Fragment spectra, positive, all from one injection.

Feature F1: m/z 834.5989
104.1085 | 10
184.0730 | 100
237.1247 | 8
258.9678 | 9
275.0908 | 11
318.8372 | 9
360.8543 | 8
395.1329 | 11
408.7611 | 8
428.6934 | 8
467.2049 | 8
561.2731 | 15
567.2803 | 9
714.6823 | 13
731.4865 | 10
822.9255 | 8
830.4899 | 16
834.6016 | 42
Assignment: Fragments are those of a phosphatidylcholine. Mass fits PC 40:6, C48H84NO8P, as [M+H]+. RT 542 s.

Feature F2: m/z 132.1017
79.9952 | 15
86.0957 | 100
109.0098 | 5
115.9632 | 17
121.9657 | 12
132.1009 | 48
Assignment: Likely formula C6H13NO2 ([M+H]+, ion C6H14NO2+). Estimated probability 0.92. RT 545 s.
Structure candidates for C6H13NO2 [M+H]+, most likely first: Isoleucine, CCC(C)C(N)C(=O)O, p=0.26; Leucine, CC(C)CC(N)C(=O)O, p=0.04; none of these, p=0.70

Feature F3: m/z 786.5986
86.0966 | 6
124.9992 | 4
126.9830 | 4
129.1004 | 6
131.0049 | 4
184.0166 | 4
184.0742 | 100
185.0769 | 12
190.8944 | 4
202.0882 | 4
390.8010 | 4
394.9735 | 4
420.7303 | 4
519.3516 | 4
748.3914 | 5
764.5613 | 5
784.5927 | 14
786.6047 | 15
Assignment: PC 36:2, C44H84NO8P, [M+H]+; phosphatidylcholine by its class-specific fragments. Sum composition; the individual chains are not resolved. RT 470 s.

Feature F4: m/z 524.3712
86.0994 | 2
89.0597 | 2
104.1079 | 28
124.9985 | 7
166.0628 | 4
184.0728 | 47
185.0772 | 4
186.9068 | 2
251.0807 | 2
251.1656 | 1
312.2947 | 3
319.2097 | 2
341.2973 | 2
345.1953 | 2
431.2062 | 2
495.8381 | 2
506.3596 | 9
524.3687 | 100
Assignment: Fragments are those of a lysophosphatidylcholine. Mass fits LPC 18:0, C26H54NO7P, as [M+H]+. The spectrum gives chain length, not branching or attachment site. RT 524 s.

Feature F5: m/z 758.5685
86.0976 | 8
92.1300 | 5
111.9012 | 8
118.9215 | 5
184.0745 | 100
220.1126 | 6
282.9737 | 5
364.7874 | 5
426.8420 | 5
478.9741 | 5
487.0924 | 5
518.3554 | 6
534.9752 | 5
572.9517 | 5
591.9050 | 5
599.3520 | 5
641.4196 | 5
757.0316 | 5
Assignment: Fragments are those of a phosphatidylcholine. Mass fits PC 34:2, C42H80NO8P, as [M+H]+. Sum composition; the individual chains are not resolved. RT 479 s.

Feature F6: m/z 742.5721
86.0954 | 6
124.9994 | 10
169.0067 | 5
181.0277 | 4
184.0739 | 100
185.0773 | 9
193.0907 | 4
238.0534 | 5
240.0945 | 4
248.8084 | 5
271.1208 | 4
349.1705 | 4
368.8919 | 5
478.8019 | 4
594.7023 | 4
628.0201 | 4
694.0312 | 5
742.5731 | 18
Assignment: [M+H]+ of PC O-34:3, C42H80NO7P (rule-based lipid annotation). RT 552 s.

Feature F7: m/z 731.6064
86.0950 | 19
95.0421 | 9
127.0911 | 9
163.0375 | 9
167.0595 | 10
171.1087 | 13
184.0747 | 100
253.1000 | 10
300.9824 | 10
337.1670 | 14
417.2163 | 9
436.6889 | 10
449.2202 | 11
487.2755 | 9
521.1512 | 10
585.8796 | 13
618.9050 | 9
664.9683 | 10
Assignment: [M+H]+ of SM 36:1;O2, C41H83N2O6P (rule-based lipid annotation). Sum composition; the individual chains are not resolved. RT 547 s.

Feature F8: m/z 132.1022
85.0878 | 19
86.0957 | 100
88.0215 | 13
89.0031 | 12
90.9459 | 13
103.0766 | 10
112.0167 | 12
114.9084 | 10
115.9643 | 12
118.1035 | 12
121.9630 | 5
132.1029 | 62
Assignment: Likely formula C6H13NO2 ([M+H]+, ion C6H14NO2+). Class: Carboxylic acids and derivatives. Estimated probability 0.99. RT 503 s.
Structure candidates for C6H13NO2 [M+H]+, most likely first: Isoleucine, CCC(C)C(N)C(=O)O, p=0.17; Leucine, CC(C)CC(N)C(=O)O, p=0.05; none of these, p=0.78

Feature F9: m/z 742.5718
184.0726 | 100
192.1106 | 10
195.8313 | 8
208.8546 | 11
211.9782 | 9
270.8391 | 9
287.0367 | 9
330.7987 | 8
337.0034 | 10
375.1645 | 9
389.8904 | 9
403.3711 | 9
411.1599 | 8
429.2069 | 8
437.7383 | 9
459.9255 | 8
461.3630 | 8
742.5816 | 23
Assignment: Lipid: PC O-34:3 (C42H80NO7P, [M+H]+). RT 519 s.

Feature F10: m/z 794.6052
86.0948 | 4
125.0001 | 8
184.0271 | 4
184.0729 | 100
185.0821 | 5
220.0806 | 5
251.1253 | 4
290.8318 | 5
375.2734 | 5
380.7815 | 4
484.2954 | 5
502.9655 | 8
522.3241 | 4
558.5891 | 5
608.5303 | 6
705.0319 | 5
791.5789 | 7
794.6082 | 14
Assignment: Level 3: PC O-38:5 | C46H84NO7P | [M+H]+. RT 533 s.

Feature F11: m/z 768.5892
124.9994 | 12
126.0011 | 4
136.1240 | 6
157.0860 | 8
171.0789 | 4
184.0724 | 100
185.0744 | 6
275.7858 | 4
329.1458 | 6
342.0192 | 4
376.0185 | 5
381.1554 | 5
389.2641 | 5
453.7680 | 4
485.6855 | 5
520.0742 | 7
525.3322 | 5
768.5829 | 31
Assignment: Lipid: PC O-36:4 (C44H82NO7P, [M+H]+). RT 536 s.

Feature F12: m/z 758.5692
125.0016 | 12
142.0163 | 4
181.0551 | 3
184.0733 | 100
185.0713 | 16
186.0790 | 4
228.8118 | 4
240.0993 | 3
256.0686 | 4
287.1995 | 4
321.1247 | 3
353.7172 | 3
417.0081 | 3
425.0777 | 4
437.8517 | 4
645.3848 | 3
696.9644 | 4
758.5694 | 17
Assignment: phosphatidylcholine; PC 34:2; C42H80NO8P; [M+H]+. RT 506 s.

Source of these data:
Acquired on: maXis 4G
Run type: blank
Data set: Nobel twin study blood plasma
Accession: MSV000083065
